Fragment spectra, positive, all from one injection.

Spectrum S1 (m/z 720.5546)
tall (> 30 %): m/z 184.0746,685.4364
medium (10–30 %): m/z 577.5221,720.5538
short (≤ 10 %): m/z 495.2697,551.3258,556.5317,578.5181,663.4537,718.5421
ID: PC 31:0, C39H78NO8P, [M+H]+; phosphatidylcholine by its class-specific fragments. Elutes at 12.2 min.
Peak assignments: 720.5538 C39H79NO8P+ precursor; 578.5181 C36H68NO4+; 577.5221 C37H69O4+; 556.5317 C34H70NO4+; 184.0746 C5H15NO4P+

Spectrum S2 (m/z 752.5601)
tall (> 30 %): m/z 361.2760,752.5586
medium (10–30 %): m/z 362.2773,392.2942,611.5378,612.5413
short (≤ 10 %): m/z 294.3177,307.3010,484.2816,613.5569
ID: Ion formula C43H79NO7P+; adduct and structure open. Class: Glycerophospholipids. Confidence 1.00. Elutes at 12.9 min.
Peak assignments: 752.5586 C43H79NO7P+ precursor; 613.5569 C41H73O3+; 611.5378 C41H71O3+; 484.2816 C25H43NO6P+; 361.2760 C23H37O3+; 307.3010 C21H39O+; 294.3177 C20H40N+

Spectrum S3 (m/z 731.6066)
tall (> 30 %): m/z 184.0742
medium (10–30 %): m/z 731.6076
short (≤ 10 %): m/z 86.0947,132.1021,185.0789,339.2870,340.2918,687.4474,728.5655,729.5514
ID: Lipid: SM 36:1;O2 (C41H83N2O6P, [M+H]+). Elutes at 12.8 min.
Peak assignments: 731.6076 C41H84N2O6P+ precursor; 184.0742 C5H15NO4P+

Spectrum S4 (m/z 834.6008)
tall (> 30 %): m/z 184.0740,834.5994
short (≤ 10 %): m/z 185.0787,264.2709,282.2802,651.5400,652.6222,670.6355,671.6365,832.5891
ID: PC 40:6, C48H84NO8P, [M+H]+; phosphatidylcholine by its class-specific fragments. Elutes at 12.4 min.
Peak assignments: 834.5994 C48H85NO8P+ precursor; 671.6365 C45H83O3+; 282.2802 C18H36NO+; 264.2709 C18H34N+; 184.0740 C5H15NO4P+

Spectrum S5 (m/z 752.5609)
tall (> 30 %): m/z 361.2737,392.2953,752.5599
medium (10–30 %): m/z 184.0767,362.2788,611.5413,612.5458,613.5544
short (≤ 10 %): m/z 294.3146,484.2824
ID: Ion formula C43H79NO7P+; adduct and structure open. Confidence 1.00. Elutes at 12.9 min.
Peak assignments: 752.5599 C43H79NO7P+ precursor; 613.5544 C41H73O3+; 612.5458 C37H75NO3P+; 611.5413 C41H71O3+; 484.2824 C25H43NO6P+; 361.2737 C23H37O3+; 294.3146 C20H40N+; 184.0767 C12H10NO+

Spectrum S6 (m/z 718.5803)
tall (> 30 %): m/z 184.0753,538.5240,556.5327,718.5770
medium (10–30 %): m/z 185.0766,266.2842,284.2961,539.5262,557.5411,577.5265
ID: Lipid: PC O-32:1 (C40H80NO7P, [M+H]+). Elutes at 12.6 min.
Peak assignments: 718.5770 C40H81NO7P+ precursor; 556.5327 C34H70NO4+; 284.2961 C18H38NO+; 266.2842 C18H36N+; 184.0753 C12H10NO+

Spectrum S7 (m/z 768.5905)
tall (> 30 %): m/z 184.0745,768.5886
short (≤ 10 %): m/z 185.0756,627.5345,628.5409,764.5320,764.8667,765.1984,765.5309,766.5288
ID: [M+H]+ of PC O-36:4, C44H82NO7P (rule-based lipid annotation). Elutes at 12.5 min.
Peak assignments: 768.5886 C44H83NO7P+ precursor; 627.5345 C41H71O4+; 184.0745 C5H15NO4P+

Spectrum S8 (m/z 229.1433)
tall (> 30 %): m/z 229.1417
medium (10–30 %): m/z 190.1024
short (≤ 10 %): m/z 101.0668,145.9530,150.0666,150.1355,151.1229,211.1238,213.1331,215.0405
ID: No confident match or formula. Elutes at 13.0 min.

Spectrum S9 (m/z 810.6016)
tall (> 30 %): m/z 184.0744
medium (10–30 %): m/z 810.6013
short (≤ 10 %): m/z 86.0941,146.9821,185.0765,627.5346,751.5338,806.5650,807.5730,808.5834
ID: Ion C46H85NO8P+, likely [M+H]+ of C46H84NO8P; structure open. Class: Glycerophospholipids. Confidence 0.97. Elutes at 12.2 min.
Peak assignments: 810.6013 C46H85NO8P+ precursor; 184.0744 C5H15NO4P+

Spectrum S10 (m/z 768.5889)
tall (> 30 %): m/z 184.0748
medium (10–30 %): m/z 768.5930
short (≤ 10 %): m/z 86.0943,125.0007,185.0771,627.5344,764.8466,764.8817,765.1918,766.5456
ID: [M+H]+ of PC O-36:4, C44H82NO7P (rule-based lipid annotation). Only the total of carbons and double bonds is known. Elutes at 12.6 min.
Peak assignments: 768.5930 C44H83NO7P+ precursor; 125.0007 C2H6O4P+

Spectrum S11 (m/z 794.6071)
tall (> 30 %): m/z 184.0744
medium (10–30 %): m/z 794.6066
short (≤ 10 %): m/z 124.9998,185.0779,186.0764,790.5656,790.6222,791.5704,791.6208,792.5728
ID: [M+H]+ of PC O-38:5, C46H84NO7P (rule-based lipid annotation). Elutes at 12.4 min.
Peak assignments: 794.6066 C46H85NO7P+ precursor; 184.0744 C5H15NO4P+; 124.9998 C2H6O4P+

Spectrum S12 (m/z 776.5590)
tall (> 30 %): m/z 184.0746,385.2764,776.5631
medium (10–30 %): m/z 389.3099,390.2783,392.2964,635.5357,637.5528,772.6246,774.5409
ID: Ion formula C45H79NO7P+; adduct and structure open. Confidence 0.98. Elutes at 12.3 min.
Peak assignments: 776.5631 C45H79NO7P+ precursor; 392.2964 C27H38NO+; 389.3099 C28H39N+•; 385.2764 C25H37O3+; 184.0746 C5H15NO4P+

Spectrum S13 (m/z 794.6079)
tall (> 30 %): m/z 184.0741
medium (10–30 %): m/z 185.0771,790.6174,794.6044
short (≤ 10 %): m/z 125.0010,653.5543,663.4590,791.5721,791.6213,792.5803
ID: [M+H]+ of PC O-38:5, C46H84NO7P (rule-based lipid annotation). Elutes at 12.4 min.
Peak assignments: 794.6044 C46H85NO7P+ precursor; 184.0741 C5H15NO4P+; 125.0010 C2H6O4P+

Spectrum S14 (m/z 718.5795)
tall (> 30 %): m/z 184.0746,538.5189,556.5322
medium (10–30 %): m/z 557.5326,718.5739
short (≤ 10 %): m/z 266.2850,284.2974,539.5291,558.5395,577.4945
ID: Level 3: PC O-32:1 | C40H80NO7P | [M+H]+. Elutes at 12.7 min.
Peak assignments: 718.5739 C40H81NO7P+ precursor; 577.4945 C33H70O5P+; 556.5322 C34H70NO4+; 538.5189 C34H68NO3+; 284.2974 C18H38NO+; 266.2850 C18H36N+; 184.0746 C5H15NO4P+

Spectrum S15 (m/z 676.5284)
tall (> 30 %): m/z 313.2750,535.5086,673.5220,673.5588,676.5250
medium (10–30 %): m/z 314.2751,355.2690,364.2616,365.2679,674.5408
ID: Ion formula C37H75NO7P+; adduct and structure open. Confidence 0.93. Elutes at 12.7 min.
Peak assignments: 676.5250 C37H75NO7P+ precursor; 535.5086 C35H67O3+; 365.2679 C22H37O4+; 313.2750 C19H37O3+

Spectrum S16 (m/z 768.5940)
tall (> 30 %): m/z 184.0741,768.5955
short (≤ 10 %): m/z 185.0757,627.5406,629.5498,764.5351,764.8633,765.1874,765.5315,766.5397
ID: [M+H]+ of PC O-36:4, C44H82NO7P (rule-based lipid annotation). Elutes at 12.7 min.
Peak assignments: 768.5955 C44H83NO7P+ precursor; 629.5498 C41H73O4+; 627.5406 C41H71O4+; 184.0741 C5H15NO4P+

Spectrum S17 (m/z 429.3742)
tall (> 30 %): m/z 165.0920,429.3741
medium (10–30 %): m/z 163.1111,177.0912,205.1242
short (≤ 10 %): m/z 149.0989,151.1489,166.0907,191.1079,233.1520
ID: Ion formula C29H49O2+; adduct and structure open. Confidence 0.98. Elutes at 12.8 min.
Peak assignments: 429.3741 C29H49O2+ precursor; 205.1242 C13H17O2+; 191.1079 C12H15O2+; 177.0912 C11H13O2+; 165.0920 C10H13O2+; 163.1111 C11H15O+; 151.1489 C11H19+

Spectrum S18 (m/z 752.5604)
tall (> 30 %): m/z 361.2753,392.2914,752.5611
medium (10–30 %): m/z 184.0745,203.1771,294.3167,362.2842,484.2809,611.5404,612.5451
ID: Ion formula C43H79NO7P+; adduct and structure open. Class: Glycerophospholipids. Confidence 1.00. Elutes at 12.9 min.
Peak assignments: 752.5611 C43H79NO7P+ precursor; 612.5451 C37H75NO3P+; 611.5404 C41H71O3+; 484.2809 C25H43NO6P+; 392.2914 C20H43NO4P+; 361.2753 C23H37O3+; 294.3167 C20H40N+; 184.0745 C5H15NO4P+

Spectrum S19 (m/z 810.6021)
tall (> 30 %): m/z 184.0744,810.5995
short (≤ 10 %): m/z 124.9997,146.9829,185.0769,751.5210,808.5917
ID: Ion C46H85NO8P+, likely [M+H]+ of C46H84NO8P; structure open. Class: Glycerophospholipids. Confidence 0.90. Elutes at 12.6 min.
Peak assignments: 810.5995 C46H85NO8P+ precursor; 184.0744 C5H15NO4P+

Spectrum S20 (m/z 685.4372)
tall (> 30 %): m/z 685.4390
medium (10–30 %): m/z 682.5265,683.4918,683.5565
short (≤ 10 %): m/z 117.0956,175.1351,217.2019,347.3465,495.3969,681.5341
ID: Not annotated. Elutes at 12.6 min.

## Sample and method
Sample origin: Mus musculus
Mass spectrometer: maXis
Preparation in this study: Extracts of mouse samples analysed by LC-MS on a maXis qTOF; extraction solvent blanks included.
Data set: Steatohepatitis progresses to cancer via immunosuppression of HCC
